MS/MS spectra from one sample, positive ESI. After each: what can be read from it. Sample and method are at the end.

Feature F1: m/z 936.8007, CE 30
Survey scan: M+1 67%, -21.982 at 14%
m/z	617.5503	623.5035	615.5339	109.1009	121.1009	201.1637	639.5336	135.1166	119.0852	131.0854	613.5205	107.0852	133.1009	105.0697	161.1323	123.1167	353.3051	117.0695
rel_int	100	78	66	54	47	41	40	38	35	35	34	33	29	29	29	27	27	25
annotation	C40H73O4+	C41H67O4+	C40H71O4+	C8H13+	C9H13+	C15H21+	C42H71O4+	C10H15+	C9H11+	C10H11+	-	C8H11+	C10H13+	C8H9+	C12H17+	C9H15+	C22H41O3+	C9H9+
ID: Lipid: TG 57:7 (C60H102O6, [M+NH4]+). RT = 20.8 min

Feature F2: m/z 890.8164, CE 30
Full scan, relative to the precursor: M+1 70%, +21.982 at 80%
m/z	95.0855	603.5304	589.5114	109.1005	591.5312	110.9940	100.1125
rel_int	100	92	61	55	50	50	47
annotation	C7H11+	-	-	C8H13+	-	-	-
ID: Composition C56H108NO6+; not identified further. Likely class: Glycerolipids. RT = 20.8 min

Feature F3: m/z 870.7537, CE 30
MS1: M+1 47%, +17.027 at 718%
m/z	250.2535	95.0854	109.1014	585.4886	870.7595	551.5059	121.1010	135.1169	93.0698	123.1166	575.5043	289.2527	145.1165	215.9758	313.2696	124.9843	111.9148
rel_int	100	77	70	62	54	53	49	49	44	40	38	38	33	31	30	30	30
annotation	C17H32N+	C7H11+	C8H13+	-	C55H100NO6+ (precursor)	C38H65NO+•	C9H13+	C10H15+	C7H9+	C9H15+	-	C20H33O+	-	-	-	-	-
ID: Formula only (level 4): ion C55H100NO6+; adduct uncertain. RT = 20.8 min

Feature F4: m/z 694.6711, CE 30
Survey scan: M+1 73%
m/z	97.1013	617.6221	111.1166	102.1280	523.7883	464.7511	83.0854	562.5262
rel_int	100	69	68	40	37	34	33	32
annotation	C7H13+	C42H81O2+	C8H15+	-	-	-	C6H11+	-
ID: Composition C44H88NO4+; not identified further. RT = 20.8 min

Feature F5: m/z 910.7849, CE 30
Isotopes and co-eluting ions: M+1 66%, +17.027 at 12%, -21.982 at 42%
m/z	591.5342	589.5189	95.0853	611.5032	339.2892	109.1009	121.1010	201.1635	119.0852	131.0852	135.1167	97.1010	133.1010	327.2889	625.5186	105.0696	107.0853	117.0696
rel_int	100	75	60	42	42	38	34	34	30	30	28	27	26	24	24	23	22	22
annotation	C38H71O4+	C38H69O4+	C7H11+	C40H67O4+	C21H39O3+	C8H13+	C9H13+	C15H21+	C9H11+	C10H11+	C10H15+	C7H13+	C10H13+	C20H39O3+	C41H69O4+	C8H9+	C8H11+	C9H9+
ID: triacylglycerol; TG 55:6; C58H100O6; [M+NH4]+. RT = 20.8 min

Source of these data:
Instrument: Thermo Orbitrap ID-X Tribrid
Study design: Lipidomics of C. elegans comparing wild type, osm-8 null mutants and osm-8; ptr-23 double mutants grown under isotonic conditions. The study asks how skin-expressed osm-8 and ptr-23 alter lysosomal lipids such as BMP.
Method: positive mode lipidomics, C18
Run type: pooled QC
This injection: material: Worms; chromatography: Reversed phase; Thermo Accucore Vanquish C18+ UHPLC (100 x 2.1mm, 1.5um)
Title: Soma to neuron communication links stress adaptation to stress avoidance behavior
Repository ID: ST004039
